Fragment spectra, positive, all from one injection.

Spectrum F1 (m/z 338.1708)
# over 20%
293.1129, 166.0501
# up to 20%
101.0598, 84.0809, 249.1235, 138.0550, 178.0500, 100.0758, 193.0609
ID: Composition C16H24N3O5+; not identified further. Elutes at 2.9 min.
Annotated peaks: 84.0809 C5H10N+; 101.0598 C5H9O2+; 138.0550 C7H8NO2+; 166.0501 C8H8NO3+; 249.1235 C13H17N2O3+ loss of C3H7NO2; 293.1129 C14H17N2O5+ loss of C2H7N

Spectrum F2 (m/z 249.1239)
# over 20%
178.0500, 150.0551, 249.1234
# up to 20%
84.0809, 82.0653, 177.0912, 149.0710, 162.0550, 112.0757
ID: Likely formula C13H16N2O3 ([M+H]+, ion C13H17N2O3+). Elutes at 2.9 min.
Annotated peaks: 82.0653 C5H8N+; 84.0809 C5H10N+; 150.0551 C8H8NO2+ loss of C5H9NO; 178.0500 C9H8NO3+ loss of C4H9N; 249.1234 C13H17N2O3+ precursor

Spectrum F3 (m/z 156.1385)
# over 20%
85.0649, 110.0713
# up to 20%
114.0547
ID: Composition C9H18NO+; not identified further. Elutes at 2.9 min.
Annotated peaks: 85.0649 C5H9O+ loss of C4H9N

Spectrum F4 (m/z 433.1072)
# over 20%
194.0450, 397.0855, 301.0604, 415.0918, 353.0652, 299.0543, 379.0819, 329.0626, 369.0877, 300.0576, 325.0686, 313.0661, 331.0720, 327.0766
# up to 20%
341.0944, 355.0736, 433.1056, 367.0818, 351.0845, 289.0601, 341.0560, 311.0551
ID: No annotation. Elutes at 2.9 min.

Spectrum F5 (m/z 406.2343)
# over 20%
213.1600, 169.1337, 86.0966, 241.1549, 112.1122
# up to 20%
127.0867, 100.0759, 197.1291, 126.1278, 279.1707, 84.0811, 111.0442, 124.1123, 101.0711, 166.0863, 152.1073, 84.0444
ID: Likely formula C21H31N3O5 ([M+H]+, ion C21H32N3O5+). Elutes at 3.0 min.
Annotated peaks: 86.0966 C5H12N+; 100.0759 C5H10NO+; 112.1122 C7H14N+; 126.1278 C8H16N+; 127.0867 C6H11N2O+; 169.1337 C9H17N2O+; 197.1291 C10H17N2O2+; 213.1600 C11H21N2O2+; 241.1549 C12H21N2O3+

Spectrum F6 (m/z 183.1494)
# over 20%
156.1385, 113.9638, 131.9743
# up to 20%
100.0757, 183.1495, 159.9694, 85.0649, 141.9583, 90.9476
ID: Likely formula C10H18N2O ([M+H]+, ion C10H19N2O+). Elutes at 3.0 min.
Annotated peaks: 85.0649 C5H9O+ loss of C5H10N2; 100.0757 C5H10NO+ loss of C5H9N; 156.1385 C9H18NO+ loss of HCN; 183.1495 C10H19N2O+ precursor

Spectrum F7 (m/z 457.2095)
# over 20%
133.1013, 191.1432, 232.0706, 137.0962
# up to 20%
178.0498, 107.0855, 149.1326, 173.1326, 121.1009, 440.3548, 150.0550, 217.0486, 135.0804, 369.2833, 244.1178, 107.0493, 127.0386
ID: Composition C22H33O10+; not identified further. Class: Fatty Acyls. Elutes at 3.0 min.
Annotated peaks: 107.0855 C8H11+; 121.1009 C9H13+; 133.1013 C10H13+; 137.0962 C9H13O+; 149.1326 C11H17+; 173.1326 C13H17+; 191.1432 C13H19O+

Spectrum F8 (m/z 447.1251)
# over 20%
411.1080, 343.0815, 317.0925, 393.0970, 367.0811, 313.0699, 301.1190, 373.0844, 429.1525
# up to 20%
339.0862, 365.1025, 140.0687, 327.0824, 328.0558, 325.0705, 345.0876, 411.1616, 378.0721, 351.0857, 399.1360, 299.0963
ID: No annotation. Elutes at 3.0 min.

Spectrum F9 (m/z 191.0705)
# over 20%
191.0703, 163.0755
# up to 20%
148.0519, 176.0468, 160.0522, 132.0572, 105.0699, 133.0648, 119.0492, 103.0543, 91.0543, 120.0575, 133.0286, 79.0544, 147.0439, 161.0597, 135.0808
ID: C11H12O4, seen as [M+H-H2O]+. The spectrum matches 3,4-Dimethoxycinnamic acid, COc1ccc(C=CC(=O)O)cc1OC (MSI level 2). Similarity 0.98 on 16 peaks. Elutes at 3.0 min.
Annotated peaks: 79.0544 C6H7+; 103.0543 C8H7+ loss of C3H4O3; 105.0699 C8H9+ loss of C3H2O3; 119.0492 C8H7O+ loss of C3H4O2; 133.0286 C8H5O2+ loss of C3H6O; 133.0648 C9H9O+ loss of C2H2O2; 135.0808 C9H11O+ loss of C2O2; 147.0439 C9H7O2+ coumaroyl acylium; 148.0519 C9H8O2+•; 160.0522 C10H8O2+•; 161.0597 C10H9O2+ loss of CH2O; 163.0755 C10H11O2+ loss of CO; 176.0468 C10H8O3+•; 191.0703 C11H11O3+ precursor

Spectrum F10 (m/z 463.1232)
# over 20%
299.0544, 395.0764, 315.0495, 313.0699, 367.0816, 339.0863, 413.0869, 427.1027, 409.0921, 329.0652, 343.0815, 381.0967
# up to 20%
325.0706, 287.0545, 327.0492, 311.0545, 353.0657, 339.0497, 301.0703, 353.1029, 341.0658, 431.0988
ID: Composition C22H23O11+; not identified further. Elutes at 3.0 min.
Annotated peaks: 287.0545 C15H11O6+; 299.0544 C16H11O6+; 301.0703 C16H13O6+; 311.0545 C17H11O6+; 313.0699 C17H13O6+; 315.0495 C16H11O7+; 325.0706 C18H13O6+; 327.0492 C17H11O7+; 329.0652 C17H13O7+; 339.0863 C19H15O6+; 341.0658 C18H13O7+; 343.0815 C18H15O7+; 353.0657 C19H13O7+; 353.1029 C20H17O6+; 367.0816 C20H15O7+ loss of C2H8O4; 381.0967 C21H17O7+ loss of CH6O4; 395.0764 C21H15O8+ loss of CH8O3; 409.0921 C22H17O8+ loss of 3 H2O; 413.0869 C21H17O9+ loss of CH6O2; 427.1027 C22H19O9+ loss of 2 H2O; 431.0988 C21H19O10+ loss of CH4O

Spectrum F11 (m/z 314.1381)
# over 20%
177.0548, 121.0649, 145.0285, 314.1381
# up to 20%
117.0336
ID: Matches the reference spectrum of feruloyltyramine. Formula C18H19NO4, ion [M+H]+, structure COc1cc(C=CC(=O)NCCc2ccc(O)cc2)ccc1O. Elutes at 3.2 min.
Annotated peaks: 117.0336 C8H5O+; 121.0649 C8H9O+; 145.0285 C9H5O2+; 177.0548 C10H9O3+ feruloyl acylium; 314.1381 C18H20NO4+ precursor

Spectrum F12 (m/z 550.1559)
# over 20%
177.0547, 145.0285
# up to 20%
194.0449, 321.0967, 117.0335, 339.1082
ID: Likely formula C25H27NO13 ([M+H]+, ion C25H28NO13+). Elutes at 3.2 min.
Annotated peaks: 145.0285 C9H5O2+; 177.0547 C10H9O3+; 194.0449 C9H8NO4+; 321.0967 C16H17O7+

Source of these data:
Organism: Zea mays, Bacillus subtilis
MS platform: Q-Exactive
Preparation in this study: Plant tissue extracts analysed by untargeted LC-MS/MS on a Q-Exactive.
Material: sprout
Time: time point T4
Data set: Corn Time Laps II
Accession: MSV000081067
